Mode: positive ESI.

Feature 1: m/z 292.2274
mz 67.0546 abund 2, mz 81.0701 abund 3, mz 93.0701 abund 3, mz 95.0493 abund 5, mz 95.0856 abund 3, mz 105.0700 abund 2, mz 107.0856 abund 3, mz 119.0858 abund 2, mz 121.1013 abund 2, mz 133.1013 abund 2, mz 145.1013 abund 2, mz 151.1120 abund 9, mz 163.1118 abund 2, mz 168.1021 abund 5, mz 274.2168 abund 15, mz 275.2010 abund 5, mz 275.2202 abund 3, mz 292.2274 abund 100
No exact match. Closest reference: FA 18:2;O3 ([M+H-2H2O]+ 293.2111), shifted by -0.9840 (+HN -O). That gives C18H30NO2+. The formula is firmer than the structure. Retention time: 203 s.
Assigned peaks: m/z 292.2274 precursor; m/z 275.2010 C18H27O2+; m/z 274.2168 C18H28NO+; m/z 163.1118 C11H15O+; m/z 151.1120 C10H15O+; m/z 145.1013 C11H13+; m/z 133.1013 C10H13+; m/z 119.0858 C9H11+; m/z 107.0856 C8H11+; m/z 105.0700 C8H9+; m/z 95.0856 C7H11+; m/z 95.0493 C6H7O+; m/z 93.0701 C7H9+; m/z 81.0701 C6H9+; m/z 67.0546 C5H7+

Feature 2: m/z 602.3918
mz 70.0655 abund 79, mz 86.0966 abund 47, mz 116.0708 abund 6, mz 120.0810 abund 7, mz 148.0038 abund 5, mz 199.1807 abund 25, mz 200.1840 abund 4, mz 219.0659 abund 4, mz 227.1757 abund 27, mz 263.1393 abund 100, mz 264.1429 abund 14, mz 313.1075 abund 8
C32H52N5O6+; most likely C32H51N5O6 as [M+H]+. No structure assigned. Class: Polypeptides. (p = 0.97). Retention time: 203 s.
Assigned peaks: m/z 313.1075 C18H17O5+; m/z 263.1393 C14H19N2O3+; m/z 227.1757 C12H23N2O2+; m/z 199.1807 C11H23N2O+; m/z 120.0810 C8H10N+; m/z 116.0708 C5H10NO2+; m/z 86.0966 C5H12N+; m/z 70.0655 C4H8N+

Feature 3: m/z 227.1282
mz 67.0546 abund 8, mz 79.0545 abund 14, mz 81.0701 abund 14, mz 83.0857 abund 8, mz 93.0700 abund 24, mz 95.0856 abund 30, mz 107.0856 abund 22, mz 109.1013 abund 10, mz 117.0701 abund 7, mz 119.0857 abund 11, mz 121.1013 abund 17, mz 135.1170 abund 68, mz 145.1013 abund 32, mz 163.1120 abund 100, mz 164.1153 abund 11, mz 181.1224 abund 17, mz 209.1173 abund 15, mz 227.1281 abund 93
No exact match. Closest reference: Dodecanedioic acid, O=C(O)CCCCCCCCCCC(=O)O ([M+H]+ 231.1591), shifted by -4.0313 (-H4). That gives C12H18O4 ([M+H]+). The link is tentative. Retention time: 204 s.
Assigned peaks: m/z 227.1281 precursor; m/z 209.1173 C12H17O3+; m/z 181.1224 C11H17O2+; m/z 163.1120 C11H15O+; m/z 145.1013 C11H13+; m/z 135.1170 C10H15+; m/z 119.0857 C9H11+; m/z 117.0701 C9H9+; m/z 109.1013 C8H13+; m/z 107.0856 C8H11+; m/z 95.0856 C7H11+; m/z 93.0700 C7H9+; m/z 83.0857 C6H11+; m/z 81.0701 C6H9+; m/z 79.0545 C6H7+; m/z 67.0546 C5H7+

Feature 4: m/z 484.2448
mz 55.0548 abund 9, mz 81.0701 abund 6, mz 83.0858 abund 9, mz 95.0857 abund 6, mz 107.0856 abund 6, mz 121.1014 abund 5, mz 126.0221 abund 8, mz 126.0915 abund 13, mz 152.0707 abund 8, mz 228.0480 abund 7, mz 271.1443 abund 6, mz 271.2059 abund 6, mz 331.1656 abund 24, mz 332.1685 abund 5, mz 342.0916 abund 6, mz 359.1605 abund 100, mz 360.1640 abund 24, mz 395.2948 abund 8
The ion is C26H34N3O6+. Class: Tetrapyrroles and derivatives. (p = 0.98). Retention time: 207 s.
Assigned peaks: m/z 359.1605 C19H23N2O5+; m/z 331.1656 C18H23N2O4+; m/z 271.2059 C19H27O+; m/z 271.1443 C16H19N2O2+; m/z 152.0707 C8H10NO2+; m/z 126.0915 C7H12NO+; m/z 107.0856 C8H11+; m/z 95.0857 C7H11+; m/z 83.0858 C6H11+; m/z 81.0701 C6H9+; m/z 55.0548 C4H7+

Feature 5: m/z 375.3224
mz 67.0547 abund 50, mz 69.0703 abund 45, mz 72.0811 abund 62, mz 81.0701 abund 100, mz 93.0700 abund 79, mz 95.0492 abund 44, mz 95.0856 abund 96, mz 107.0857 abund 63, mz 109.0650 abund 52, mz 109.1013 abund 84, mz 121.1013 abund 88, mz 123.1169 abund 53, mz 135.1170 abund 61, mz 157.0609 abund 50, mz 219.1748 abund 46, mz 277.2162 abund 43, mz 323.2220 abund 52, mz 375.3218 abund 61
Precursor ion composition C20H43N2O4+; no structure assigned. Retention time: 207 s.
Assigned peaks: m/z 375.3218 precursor; m/z 135.1170 C10H15+; m/z 123.1169 C9H15+; m/z 109.1013 C8H13+; m/z 109.0650 C7H9O+; m/z 107.0857 C8H11+; m/z 95.0856 C7H11+; m/z 95.0492 C6H7O+; m/z 93.0700 C7H9+; m/z 81.0701 C6H9+; m/z 72.0811 C4H10N+; m/z 69.0703 C5H9+; m/z 67.0547 C5H7+

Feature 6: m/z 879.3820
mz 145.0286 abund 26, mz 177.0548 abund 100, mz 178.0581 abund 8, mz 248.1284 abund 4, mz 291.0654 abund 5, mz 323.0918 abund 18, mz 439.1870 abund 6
Unknown. Retention time: 209 s.

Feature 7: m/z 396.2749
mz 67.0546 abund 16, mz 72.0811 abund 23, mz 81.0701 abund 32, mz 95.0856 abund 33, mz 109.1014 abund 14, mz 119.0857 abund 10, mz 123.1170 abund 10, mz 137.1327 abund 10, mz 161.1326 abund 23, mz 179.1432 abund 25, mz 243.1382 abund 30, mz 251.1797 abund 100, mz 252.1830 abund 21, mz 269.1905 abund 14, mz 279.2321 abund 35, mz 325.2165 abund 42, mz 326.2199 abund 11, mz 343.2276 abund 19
The ion is C22H38NO5+. Class: Steroids and steroid derivatives. (p = 0.99). Retention time: 211 s.
Assigned peaks: m/z 343.2276 C22H31O3+; m/z 325.2165 C22H29O2+; m/z 279.2321 C18H31O2+; m/z 269.1905 C19H25O+; m/z 251.1797 C19H23+; m/z 179.1432 C12H19O+; m/z 161.1326 C12H17+; m/z 137.1327 C10H17+; m/z 123.1170 C9H15+; m/z 119.0857 C9H11+; m/z 109.1014 C8H13+; m/z 95.0856 C7H11+; m/z 81.0701 C6H9+; m/z 67.0546 C5H7+

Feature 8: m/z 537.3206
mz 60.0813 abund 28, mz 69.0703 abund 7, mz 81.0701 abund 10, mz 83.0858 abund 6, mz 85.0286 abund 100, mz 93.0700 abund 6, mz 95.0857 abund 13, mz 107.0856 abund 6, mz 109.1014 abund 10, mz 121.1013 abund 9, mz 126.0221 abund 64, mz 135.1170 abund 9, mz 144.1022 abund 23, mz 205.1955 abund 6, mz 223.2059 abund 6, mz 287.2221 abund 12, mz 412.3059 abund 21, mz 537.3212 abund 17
C25H49N2O8S+; most likely C25H48N2O8S as [M+H]+. No structure assigned. Class: Fatty Acyls. (p = 0.98). Retention time: 217 s.
Chance of each structure for C25H48N2O8S [M+H]+: C[N+](C)(C)CC(CC(=O)[O-])OC(=O)CCCCCCCCCCCCCCC(=O)NCCS(=O)(=O)O (in silico) 21%; something else 79%
Assigned peaks: m/z 537.3212 precursor; m/z 412.3059 C23H42NO5+; m/z 287.2221 C16H31O4+; m/z 223.2059 C15H27O+; m/z 205.1955 C15H25+; m/z 144.1022 C7H14NO2+; m/z 135.1170 C10H15+; m/z 126.0221 C2H8NO3S+; m/z 109.1014 C8H13+; m/z 107.0856 C8H11+; m/z 95.0857 C7H11+; m/z 93.0700 C7H9+; m/z 85.0286 C4H5O2+; m/z 83.0858 C6H11+; m/z 81.0701 C6H9+; m/z 69.0703 C5H9+; m/z 60.0813 C3H10N+

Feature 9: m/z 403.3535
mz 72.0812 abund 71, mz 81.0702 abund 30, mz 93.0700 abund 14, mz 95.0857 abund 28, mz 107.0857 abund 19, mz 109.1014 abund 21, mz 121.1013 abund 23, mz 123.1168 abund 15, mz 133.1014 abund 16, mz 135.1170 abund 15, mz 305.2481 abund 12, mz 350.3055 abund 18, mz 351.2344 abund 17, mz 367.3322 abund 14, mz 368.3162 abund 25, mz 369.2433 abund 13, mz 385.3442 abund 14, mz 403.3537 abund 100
The ion is C22H47N2O4+. Class: Fatty Acyls. (p = 0.98). Retention time: 224 s.
Assigned peaks: m/z 403.3537 precursor; m/z 385.3442 C22H45N2O3+; m/z 368.3162 C22H42NO3+; m/z 367.3322 C22H43N2O2+; m/z 350.3055 C22H40NO2+; m/z 135.1170 C10H15+; m/z 133.1014 C10H13+; m/z 123.1168 C9H15+; m/z 109.1014 C8H13+; m/z 107.0857 C8H11+; m/z 95.0857 C7H11+; m/z 93.0700 C7H9+; m/z 81.0702 C6H9+; m/z 72.0812 C4H10N+

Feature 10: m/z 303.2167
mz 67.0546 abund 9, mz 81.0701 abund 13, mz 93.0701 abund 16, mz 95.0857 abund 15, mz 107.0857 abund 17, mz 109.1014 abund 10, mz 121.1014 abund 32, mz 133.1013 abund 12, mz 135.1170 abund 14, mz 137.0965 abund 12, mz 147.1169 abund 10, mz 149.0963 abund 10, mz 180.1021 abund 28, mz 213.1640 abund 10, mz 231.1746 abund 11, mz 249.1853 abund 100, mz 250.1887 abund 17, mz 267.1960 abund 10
C16H31O5+; most likely C16H30O5 as [M+H]+. No structure assigned. Class: Fatty Acyls. (p = 0.98). Retention time: 227 s.
Assigned peaks: m/z 267.1960 C16H27O3+; m/z 249.1853 C16H25O2+; m/z 231.1746 C16H23O+; m/z 213.1640 C16H21+; m/z 149.0963 C10H13O+; m/z 147.1169 C11H15+; m/z 137.0965 C9H13O+; m/z 135.1170 C10H15+; m/z 133.1013 C10H13+; m/z 109.1014 C8H13+; m/z 107.0857 C8H11+; m/z 95.0857 C7H11+; m/z 93.0701 C7H9+; m/z 81.0701 C6H9+; m/z 67.0546 C5H7+

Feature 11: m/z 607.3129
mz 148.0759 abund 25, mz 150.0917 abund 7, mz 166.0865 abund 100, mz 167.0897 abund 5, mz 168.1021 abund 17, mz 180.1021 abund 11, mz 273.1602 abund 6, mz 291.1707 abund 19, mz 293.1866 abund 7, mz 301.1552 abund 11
The ion is C33H43N4O7+. (p = 0.97). Retention time: 227 s.
Assigned peaks: m/z 301.1552 C17H21N2O3+; m/z 293.1866 C16H25N2O3+; m/z 291.1707 C16H23N2O3+; m/z 273.1602 C16H21N2O2+; m/z 180.1021 C10H14NO2+; m/z 168.1021 C9H14NO2+; m/z 166.0865 C9H12NO2+; m/z 150.0917 C9H12NO+; m/z 148.0759 C9H10NO+

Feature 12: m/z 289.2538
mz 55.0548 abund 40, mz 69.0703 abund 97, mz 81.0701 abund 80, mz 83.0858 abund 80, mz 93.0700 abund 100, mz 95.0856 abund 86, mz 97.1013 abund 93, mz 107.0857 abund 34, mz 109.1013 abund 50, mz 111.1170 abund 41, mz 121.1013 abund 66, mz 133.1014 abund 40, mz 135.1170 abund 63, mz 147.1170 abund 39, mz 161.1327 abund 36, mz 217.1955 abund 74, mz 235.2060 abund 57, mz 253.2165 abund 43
The ion is C20H33O+. (p = 0.99). Retention time: 228 s.
Assigned peaks: m/z 235.2060 C16H27O+; m/z 217.1955 C16H25+; m/z 161.1327 C12H17+; m/z 147.1170 C11H15+; m/z 135.1170 C10H15+; m/z 133.1014 C10H13+; m/z 111.1170 C8H15+; m/z 109.1013 C8H13+; m/z 107.0857 C8H11+; m/z 97.1013 C7H13+; m/z 95.0856 C7H11+; m/z 93.0700 C7H9+; m/z 83.0858 C6H11+; m/z 81.0701 C6H9+; m/z 69.0703 C5H9+; m/z 55.0548 C4H7+

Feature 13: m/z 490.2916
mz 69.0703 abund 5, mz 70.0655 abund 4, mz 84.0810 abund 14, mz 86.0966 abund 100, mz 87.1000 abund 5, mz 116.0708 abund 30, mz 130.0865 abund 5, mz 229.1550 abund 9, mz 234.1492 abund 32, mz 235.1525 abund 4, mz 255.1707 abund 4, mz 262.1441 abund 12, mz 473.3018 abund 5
C26H40N3O6+; most likely C26H39N3O6 as [M+H]+. No structure assigned. Class: Carboxylic acids and derivatives. (p = 0.96). Retention time: 230 s.
Assigned peaks: m/z 262.1441 C15H20NO3+; m/z 255.1707 C13H23N2O3+; m/z 234.1492 C14H20NO2+; m/z 229.1550 C11H21N2O3+; m/z 130.0865 C6H12NO2+; m/z 116.0708 C5H10NO2+; m/z 86.0966 C5H12N+; m/z 84.0810 C5H10N+; m/z 70.0655 C4H8N+; m/z 69.0703 C5H9+

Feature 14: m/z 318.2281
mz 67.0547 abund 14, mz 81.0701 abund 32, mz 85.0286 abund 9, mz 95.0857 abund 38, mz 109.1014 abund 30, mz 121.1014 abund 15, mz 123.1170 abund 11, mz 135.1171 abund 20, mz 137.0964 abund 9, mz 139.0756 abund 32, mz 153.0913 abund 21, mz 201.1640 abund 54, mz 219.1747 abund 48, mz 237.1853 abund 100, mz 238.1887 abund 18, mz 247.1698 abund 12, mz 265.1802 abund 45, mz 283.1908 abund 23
C16H32NO5+; most likely C16H28O5 as [M+NH4]+. No structure assigned. (p = 0.99). Retention time: 233 s.
Assigned peaks: m/z 283.1908 C16H27O4+; m/z 265.1802 C16H25O3+; m/z 247.1698 C16H23O2+; m/z 237.1853 C15H25O2+; m/z 219.1747 C15H23O+; m/z 201.1640 C15H21+; m/z 153.0913 C9H13O2+; m/z 139.0756 C8H11O2+; m/z 137.0964 C9H13O+; m/z 135.1171 C10H15+; m/z 123.1170 C9H15+; m/z 109.1014 C8H13+; m/z 95.0857 C7H11+; m/z 85.0286 C4H5O2+; m/z 81.0701 C6H9+; m/z 67.0547 C5H7+

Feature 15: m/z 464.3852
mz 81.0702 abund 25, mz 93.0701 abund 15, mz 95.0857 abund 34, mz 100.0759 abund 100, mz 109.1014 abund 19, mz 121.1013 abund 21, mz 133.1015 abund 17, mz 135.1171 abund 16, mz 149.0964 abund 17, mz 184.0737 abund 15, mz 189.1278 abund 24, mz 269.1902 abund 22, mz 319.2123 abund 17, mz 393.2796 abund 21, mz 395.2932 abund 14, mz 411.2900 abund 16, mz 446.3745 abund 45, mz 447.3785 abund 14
C27H50N3O3+ fits the precursor and fragments; [M+H]+ of C27H49N3O3. Structure not assigned. Retention time: 244 s.
Assigned peaks: m/z 446.3745 C27H48N3O2+; m/z 189.1278 C13H17O+; m/z 149.0964 C10H13O+; m/z 135.1171 C10H15+; m/z 133.1015 C10H13+; m/z 109.1014 C8H13+; m/z 100.0759 C5H10NO+; m/z 95.0857 C7H11+; m/z 93.0701 C7H9+; m/z 81.0702 C6H9+

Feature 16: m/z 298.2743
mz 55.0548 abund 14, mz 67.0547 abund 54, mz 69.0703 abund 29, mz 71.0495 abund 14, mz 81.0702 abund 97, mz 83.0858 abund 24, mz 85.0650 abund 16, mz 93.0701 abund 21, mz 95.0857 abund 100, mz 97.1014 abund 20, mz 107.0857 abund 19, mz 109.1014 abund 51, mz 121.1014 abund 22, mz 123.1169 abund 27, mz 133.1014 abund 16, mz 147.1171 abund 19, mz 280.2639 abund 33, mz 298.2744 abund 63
The ion is C18H36NO2+. (p = 1.00). Retention time: 246 s.
Assigned peaks: m/z 298.2744 precursor; m/z 280.2639 C18H34NO+; m/z 147.1171 C11H15+; m/z 133.1014 C10H13+; m/z 123.1169 C9H15+; m/z 109.1014 C8H13+; m/z 107.0857 C8H11+; m/z 97.1014 C7H13+; m/z 95.0857 C7H11+; m/z 93.0701 C7H9+; m/z 85.0650 C5H9O+; m/z 83.0858 C6H11+; m/z 81.0702 C6H9+; m/z 71.0495 C4H7O+; m/z 69.0703 C5H9+; m/z 67.0547 C5H7+; m/z 55.0548 C4H7+

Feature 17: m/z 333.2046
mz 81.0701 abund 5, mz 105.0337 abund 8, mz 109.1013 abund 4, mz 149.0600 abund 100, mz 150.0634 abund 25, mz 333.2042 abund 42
Unassigned. Retention time: 251 s.

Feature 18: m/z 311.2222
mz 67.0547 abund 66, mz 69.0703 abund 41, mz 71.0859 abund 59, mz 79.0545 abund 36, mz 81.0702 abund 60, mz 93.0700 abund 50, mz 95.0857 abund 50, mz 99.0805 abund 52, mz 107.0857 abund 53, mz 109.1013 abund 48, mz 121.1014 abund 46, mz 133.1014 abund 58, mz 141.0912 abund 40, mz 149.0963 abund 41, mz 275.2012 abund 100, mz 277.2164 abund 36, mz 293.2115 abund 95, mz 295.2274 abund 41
The ion is C18H31O4+. (p = 1.00). Retention time: 251 s.
Assigned peaks: m/z 293.2115 C18H29O3+; m/z 275.2012 C18H27O2+; m/z 149.0963 C10H13O+; m/z 141.0912 C8H13O2+; m/z 133.1014 C10H13+; m/z 109.1013 C8H13+; m/z 107.0857 C8H11+; m/z 99.0805 C6H11O+; m/z 95.0857 C7H11+; m/z 93.0700 C7H9+; m/z 81.0702 C6H9+; m/z 79.0545 C6H7+; m/z 71.0859 C5H11+; m/z 69.0703 C5H9+; m/z 67.0547 C5H7+

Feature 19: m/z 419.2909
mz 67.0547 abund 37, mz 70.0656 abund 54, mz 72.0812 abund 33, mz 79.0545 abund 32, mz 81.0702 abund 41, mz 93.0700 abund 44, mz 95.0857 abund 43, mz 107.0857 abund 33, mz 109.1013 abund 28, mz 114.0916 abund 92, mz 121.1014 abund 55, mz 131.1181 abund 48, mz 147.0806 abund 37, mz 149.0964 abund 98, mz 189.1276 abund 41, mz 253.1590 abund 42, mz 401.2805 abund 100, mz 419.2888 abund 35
The ion is C24H39N2O4+. (p = 0.97). Retention time: 252 s.
Assigned peaks: m/z 419.2888 precursor; m/z 401.2805 C24H37N2O3+; m/z 189.1276 C13H17O+; m/z 149.0964 C10H13O+; m/z 147.0806 C10H11O+; m/z 131.1181 C6H15N2O+; m/z 114.0916 C6H12NO+; m/z 109.1013 C8H13+; m/z 107.0857 C8H11+; m/z 95.0857 C7H11+; m/z 93.0700 C7H9+; m/z 81.0702 C6H9+; m/z 79.0545 C6H7+; m/z 72.0812 C4H10N+; m/z 70.0656 C4H8N+; m/z 67.0547 C5H7+

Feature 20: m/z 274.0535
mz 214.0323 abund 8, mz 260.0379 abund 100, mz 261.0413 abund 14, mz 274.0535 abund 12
C14H12NO3S+; most likely C14H11NO3S as [M+H]+. No structure assigned. Class: Azoles. (p = 0.95). Retention time: 261 s.
Assigned peaks: m/z 274.0535 precursor; m/z 260.0379 C13H10NO3S+; m/z 214.0323 C12H8NOS+

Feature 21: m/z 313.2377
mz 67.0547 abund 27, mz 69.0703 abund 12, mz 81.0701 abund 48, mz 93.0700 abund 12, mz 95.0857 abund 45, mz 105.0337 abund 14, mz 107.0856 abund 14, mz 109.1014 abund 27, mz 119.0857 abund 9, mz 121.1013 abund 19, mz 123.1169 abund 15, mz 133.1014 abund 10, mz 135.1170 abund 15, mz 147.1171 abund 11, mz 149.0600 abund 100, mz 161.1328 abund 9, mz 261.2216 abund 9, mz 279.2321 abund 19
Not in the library, but it fragments like FA 18:1;O2 offset by -2.0157 = -H2. Likely C18H32O4, observed as [M+H]+. Most simply two fewer hydrogens (one more ring or double bond), position undetermined. The link is tentative. Retention time: 265 s.
Assigned peaks: m/z 161.1328 C12H17+; m/z 149.0600 C9H9O2+; m/z 147.1171 C11H15+; m/z 135.1170 C10H15+; m/z 133.1014 C10H13+; m/z 123.1169 C9H15+; m/z 119.0857 C9H11+; m/z 109.1014 C8H13+; m/z 107.0856 C8H11+; m/z 105.0337 C7H5O+; m/z 95.0857 C7H11+; m/z 93.0700 C7H9+; m/z 81.0701 C6H9+; m/z 69.0703 C5H9+; m/z 67.0547 C5H7+

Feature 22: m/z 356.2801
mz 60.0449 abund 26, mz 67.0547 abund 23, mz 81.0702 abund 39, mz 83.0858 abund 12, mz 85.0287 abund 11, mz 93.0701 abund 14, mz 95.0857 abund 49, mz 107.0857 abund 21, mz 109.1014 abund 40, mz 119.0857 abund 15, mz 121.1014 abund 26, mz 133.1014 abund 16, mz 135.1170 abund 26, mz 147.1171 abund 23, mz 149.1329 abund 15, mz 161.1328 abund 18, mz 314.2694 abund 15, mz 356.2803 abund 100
C20H38NO4+; most likely C20H37NO4 as [M+H]+. No structure assigned. (p = 0.74). Retention time: 268 s.
Assigned peaks: m/z 356.2803 precursor; m/z 314.2694 C18H36NO3+; m/z 161.1328 C12H17+; m/z 149.1329 C11H17+; m/z 147.1171 C11H15+; m/z 135.1170 C10H15+; m/z 133.1014 C10H13+; m/z 119.0857 C9H11+; m/z 109.1014 C8H13+; m/z 107.0857 C8H11+; m/z 95.0857 C7H11+; m/z 93.0701 C7H9+; m/z 85.0287 C4H5O2+; m/z 83.0858 C6H11+; m/z 81.0702 C6H9+; m/z 67.0547 C5H7+; m/z 60.0449 C2H6NO+

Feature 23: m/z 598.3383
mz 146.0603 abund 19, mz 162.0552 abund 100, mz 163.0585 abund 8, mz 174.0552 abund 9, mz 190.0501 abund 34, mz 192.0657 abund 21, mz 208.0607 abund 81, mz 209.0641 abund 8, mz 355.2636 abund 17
No annotation. Retention time: 278 s.

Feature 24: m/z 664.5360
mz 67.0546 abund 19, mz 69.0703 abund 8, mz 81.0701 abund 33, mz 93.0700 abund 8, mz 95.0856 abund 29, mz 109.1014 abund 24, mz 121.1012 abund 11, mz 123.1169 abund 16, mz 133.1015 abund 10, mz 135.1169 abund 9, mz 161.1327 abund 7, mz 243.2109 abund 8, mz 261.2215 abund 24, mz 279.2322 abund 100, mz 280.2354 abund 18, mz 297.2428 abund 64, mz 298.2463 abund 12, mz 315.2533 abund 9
C36H74NO9+; most likely C36H70O9 as [M+NH4]+. No structure assigned. Class: Fatty Acyls. (p = 0.94). Retention time: 281 s.
Assigned peaks: m/z 315.2533 C18H35O4+; m/z 297.2428 C18H33O3+; m/z 279.2322 C18H31O2+; m/z 261.2215 C18H29O+; m/z 243.2109 C18H27+; m/z 161.1327 C12H17+; m/z 135.1169 C10H15+; m/z 133.1015 C10H13+; m/z 123.1169 C9H15+; m/z 109.1014 C8H13+; m/z 95.0856 C7H11+; m/z 93.0700 C7H9+; m/z 81.0701 C6H9+; m/z 69.0703 C5H9+; m/z 67.0546 C5H7+

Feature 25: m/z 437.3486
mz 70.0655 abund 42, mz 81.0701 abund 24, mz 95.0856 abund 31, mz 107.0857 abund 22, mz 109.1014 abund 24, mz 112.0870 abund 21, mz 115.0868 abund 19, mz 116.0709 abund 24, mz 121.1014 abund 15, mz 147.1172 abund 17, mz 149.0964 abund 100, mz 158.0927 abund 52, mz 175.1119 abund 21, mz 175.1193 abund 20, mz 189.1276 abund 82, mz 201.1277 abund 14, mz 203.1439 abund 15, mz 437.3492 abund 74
[M+H]+ of C24H44N4O3. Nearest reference: FA 18:2 amide of arginine; the fit is partial. Double-bond position and branching are not determined. Retention time: 285 s.
Assigned peaks: m/z 437.3492 precursor; m/z 189.1276 C13H17O+; m/z 175.1193 C6H15N4O2+; m/z 158.0927 C6H12N3O2+; m/z 149.0964 C10H13O+; m/z 147.1172 C11H15+; m/z 116.0709 C5H10NO2+; m/z 115.0868 C5H11N2O+; m/z 112.0870 C5H10N3+; m/z 109.1014 C8H13+; m/z 107.0857 C8H11+; m/z 95.0856 C7H11+; m/z 81.0701 C6H9+; m/z 70.0655 C4H8N+

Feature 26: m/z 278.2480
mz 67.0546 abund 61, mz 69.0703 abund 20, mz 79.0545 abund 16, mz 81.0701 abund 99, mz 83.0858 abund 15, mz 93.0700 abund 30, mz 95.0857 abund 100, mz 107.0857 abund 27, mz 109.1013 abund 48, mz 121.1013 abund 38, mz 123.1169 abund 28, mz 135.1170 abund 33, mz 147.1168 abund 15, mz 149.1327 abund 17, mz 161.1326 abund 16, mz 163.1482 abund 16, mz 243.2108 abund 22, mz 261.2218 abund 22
The ion is C18H32NO+. Class: Fatty Acyls. (p = 0.98). Retention time: 289 s.
Assigned peaks: m/z 261.2218 C18H29O+; m/z 243.2108 C18H27+; m/z 163.1482 C12H19+; m/z 161.1326 C12H17+; m/z 149.1327 C11H17+; m/z 147.1168 C11H15+; m/z 135.1170 C10H15+; m/z 123.1169 C9H15+; m/z 109.1013 C8H13+; m/z 107.0857 C8H11+; m/z 95.0857 C7H11+; m/z 93.0700 C7H9+; m/z 83.0858 C6H11+; m/z 81.0701 C6H9+; m/z 79.0545 C6H7+; m/z 69.0703 C5H9+; m/z 67.0546 C5H7+

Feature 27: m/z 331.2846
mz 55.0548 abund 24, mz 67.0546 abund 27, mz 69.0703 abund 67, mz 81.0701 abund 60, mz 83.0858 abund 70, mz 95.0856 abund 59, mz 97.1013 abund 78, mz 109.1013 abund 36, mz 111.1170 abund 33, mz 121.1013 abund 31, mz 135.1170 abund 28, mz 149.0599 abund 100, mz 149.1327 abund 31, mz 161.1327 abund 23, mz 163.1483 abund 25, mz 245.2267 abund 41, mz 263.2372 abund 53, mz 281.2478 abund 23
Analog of Methyl 12-hydroxyoctadecanoate (CCCCCCC(O)CCCCCCCCCCC(=O)OC); mass difference +15.9949, +O. So [M+H]+ of C19H38O4. The formula is firmer than the structure. Retention time: 299 s.
Assigned peaks: m/z 281.2478 C18H33O2+; m/z 263.2372 C18H31O+; m/z 163.1483 C12H19+; m/z 149.1327 C11H17+; m/z 135.1170 C10H15+; m/z 111.1170 C8H15+; m/z 109.1013 C8H13+; m/z 97.1013 C7H13+; m/z 95.0856 C7H11+; m/z 83.0858 C6H11+; m/z 81.0701 C6H9+; m/z 69.0703 C5H9+; m/z 67.0546 C5H7+; m/z 55.0548 C4H7+

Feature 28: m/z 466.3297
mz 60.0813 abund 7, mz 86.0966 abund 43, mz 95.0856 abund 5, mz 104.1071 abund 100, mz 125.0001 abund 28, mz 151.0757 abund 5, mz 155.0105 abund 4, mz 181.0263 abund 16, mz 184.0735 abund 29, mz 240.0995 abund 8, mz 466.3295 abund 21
[M+H]+ of LPC O-15:1, C23H48NO6P. (p = 0.96). Retention time: 300 s.
Assigned peaks: m/z 466.3295 precursor; m/z 240.0995 C8H19NO5P+; m/z 184.0735 C5H15NO4P+; m/z 181.0263 C5H10O5P+; m/z 155.0105 C3H8O5P+; m/z 151.0757 C9H11O2+; m/z 125.0001 C2H6O4P+; m/z 104.1071 C5H14NO+; m/z 95.0856 C7H11+; m/z 86.0966 C5H12N+; m/z 60.0813 C3H10N+

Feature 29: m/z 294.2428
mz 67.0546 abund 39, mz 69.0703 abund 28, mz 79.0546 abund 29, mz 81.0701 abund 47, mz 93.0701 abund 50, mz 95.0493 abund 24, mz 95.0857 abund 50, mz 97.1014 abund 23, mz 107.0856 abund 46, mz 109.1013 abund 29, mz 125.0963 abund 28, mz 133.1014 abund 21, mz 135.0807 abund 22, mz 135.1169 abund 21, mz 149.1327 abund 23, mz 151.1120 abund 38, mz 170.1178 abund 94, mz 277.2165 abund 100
The ion is C18H32NO2+. (p = 0.98). Retention time: 303 s.
Assigned peaks: m/z 277.2165 C18H29O2+; m/z 170.1178 C9H16NO2+; m/z 151.1120 C10H15O+; m/z 149.1327 C11H17+; m/z 135.1169 C10H15+; m/z 135.0807 C9H11O+; m/z 133.1014 C10H13+; m/z 125.0963 C8H13O+; m/z 109.1013 C8H13+; m/z 107.0856 C8H11+; m/z 97.1014 C7H13+; m/z 95.0857 C7H11+; m/z 95.0493 C6H7O+; m/z 93.0701 C7H9+; m/z 81.0701 C6H9+; m/z 79.0546 C6H7+; m/z 69.0703 C5H9+; m/z 67.0546 C5H7+

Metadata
Source: Mus musculus
Acquired on: Q Exactive
Method: C18 positive mode DDA Q Exactive
Material: feces
Project: Maternal Infant Mouse Antibiotics
MassIVE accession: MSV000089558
